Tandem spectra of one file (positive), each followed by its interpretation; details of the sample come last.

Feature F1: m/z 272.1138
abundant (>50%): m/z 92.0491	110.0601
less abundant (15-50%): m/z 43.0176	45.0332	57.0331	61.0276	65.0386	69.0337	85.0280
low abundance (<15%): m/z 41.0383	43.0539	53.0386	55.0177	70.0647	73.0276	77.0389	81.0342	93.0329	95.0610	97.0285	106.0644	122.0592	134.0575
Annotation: Likely formula C12H17NO6 ([M+H]+, ion C12H18NO6+). Likely class: Organooxygen compounds. tR 543 s.
Chance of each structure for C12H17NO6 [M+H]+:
- 2-(2-aminophenoxy)-6-(hydroxymethyl)oxane-3,4,5-triol, Nc1ccccc1OC1OC(CO)C(O)C(O)C1O (48%)
- P-aminophenyl-alpha-galactopyranoside, Nc1ccc(OC2OC(CO)C(O)C(O)C2O)cc1 (11%)
- not listed (41%)
Peak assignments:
- m/z 41.0383 C3H5+
- m/z 43.0176 C2H3O+
- m/z 43.0539 C3H7+
- m/z 45.0332 C2H5O+
- m/z 53.0386 C4H5+
- m/z 55.0177 C3H3O+
- m/z 57.0331 C3H5O+
- m/z 61.0276 C2H5O2+
- m/z 65.0386 C5H5+
- m/z 69.0337 C4H5O+
- m/z 70.0647 C4H8N+
- m/z 73.0276 C3H5O2+
- m/z 77.0389 C6H5+
- m/z 81.0342 C5H5O+
- m/z 85.0280 C4H5O2+
- m/z 92.0491 C6H6N+
- m/z 93.0329 C6H5O+
- m/z 97.0285 C5H5O2+
- m/z 106.0644 C7H8N+
- m/z 110.0601 C6H8NO+
- m/z 122.0592 C7H8NO+

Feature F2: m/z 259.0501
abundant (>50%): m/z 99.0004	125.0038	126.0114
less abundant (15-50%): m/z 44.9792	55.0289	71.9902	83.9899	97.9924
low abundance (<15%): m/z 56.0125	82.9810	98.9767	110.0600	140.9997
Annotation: Likely formula C8H10N4O4S ([M+H]+, ion C8H11N4O4S+). tR 641 s.
Chance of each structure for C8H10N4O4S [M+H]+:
- CON=C(C(=O)NCC(=O)O)c1csc(N)n1 (in silico) (17%)
- not listed (83%)
Peak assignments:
- m/z 44.9792 CHS+
- m/z 55.0289 C2H3N2+
- m/z 56.0125 C2H2NO+
- m/z 71.9902 C2H2NS+
- m/z 83.9899 C3H2NS+
- m/z 97.9924 C3H2N2S+•
- m/z 99.0004 C3H3N2S+
- m/z 110.0600 C6H8NO+
- m/z 125.0038 C4H3N3S+•
- m/z 126.0114 C4H4N3S+
- m/z 140.9997 C6H5O2S+

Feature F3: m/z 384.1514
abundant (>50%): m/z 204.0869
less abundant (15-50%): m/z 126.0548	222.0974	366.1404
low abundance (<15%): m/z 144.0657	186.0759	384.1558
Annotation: [M+H]+ of C14H25NO11: Gal.beta.1-4GlcNAc, CC(=O)NC1C(O)OC(CO)C(OC2OC(CO)C(O)C(O)C2O)C1O, or an isomer much like it. Likely class: Organooxygen compounds. tR 955 s.
Chance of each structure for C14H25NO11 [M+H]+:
- Gal.beta.1-4GlcNAc, CC(=O)NC1C(O)OC(CO)C(OC2OC(CO)C(O)C(O)C2O)C1O (46%)
- Glycan Lacto-N-biose, CC(=O)NC1C(O)OC(CO)C(O)C1OC1OC(CO)C(O)C(O)C1O (12%)
- beta-Galp-(1->6)-GlcNAcp, CC(=O)NC1C(O)OC(COC2OC(CO)C(O)C(O)C2O)C(O)C1O (5%)
- alpha-GlcpNAc-(1->1)-Glcp, CC(=O)NC1C(OC2OC(CO)C(O)C(O)C2O)OC(CO)C(O)C1O (4%)
- not listed (33%)
Peak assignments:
- m/z 126.0548 C6H8NO2+
- m/z 144.0657 C6H10NO3+
- m/z 186.0759 C8H12NO4+
- m/z 204.0869 C8H14NO5+
- m/z 222.0974 C8H16NO6+

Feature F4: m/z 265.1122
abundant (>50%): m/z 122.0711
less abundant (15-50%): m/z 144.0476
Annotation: Ion formula C12H17N4OS+; adduct and structure open. Likely class: Diazines. tR 1422 s.
Peak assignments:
- m/z 122.0711 C6H8N3+
- m/z 144.0476 C6H10NOS+

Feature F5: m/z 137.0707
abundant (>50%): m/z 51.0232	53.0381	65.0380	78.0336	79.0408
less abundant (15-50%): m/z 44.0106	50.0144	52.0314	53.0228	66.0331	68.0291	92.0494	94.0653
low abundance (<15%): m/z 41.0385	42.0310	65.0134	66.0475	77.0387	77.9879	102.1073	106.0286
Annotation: Ion formula C7H9N2O+; adduct and structure open. Likely class: Pyridines and derivatives. tR 1578 s.
Chance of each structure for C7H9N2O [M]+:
- 1-Methylnicotinamide, C[n+]1cccc(C(N)=O)c1 (28%)
- 1-methylpyridin-1-ium-4-carboxamide, C[n+]1ccc(C(N)=O)cc1 (4%)
- not listed (68%)
Peak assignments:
- m/z 41.0385 C3H5+ (loss of C4H4N2O)
- m/z 50.0144 C4H2+•
- m/z 51.0232 C4H3+ (loss of C3H6N2O)
- m/z 53.0381 C4H5+ (loss of C3H4N2O)
- m/z 65.0134 C3HN2+ (loss of C4H8O)
- m/z 65.0380 C5H5+ (loss of C2H4N2O)
- m/z 66.0331 C4H4N+ (loss of C3H5NO)
- m/z 77.0387 C6H5+ (loss of CH4N2O)
- m/z 78.0336 C5H4N+ (loss of C2H5NO)
- m/z 79.0408 C5H5N+•
- m/z 92.0494 C6H6N+ (loss of CH3NO)
- m/z 94.0653 C6H8N+ (loss of HNCO)
- m/z 106.0286 C6H4NO+ (loss of CH5N)

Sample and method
Source: Mus musculus
Mass spectrometer: Agilent 6545 series quadrupole
Time: day 6
Mouse group: A
Material: feces
Strain: C57BL/6
Dataset: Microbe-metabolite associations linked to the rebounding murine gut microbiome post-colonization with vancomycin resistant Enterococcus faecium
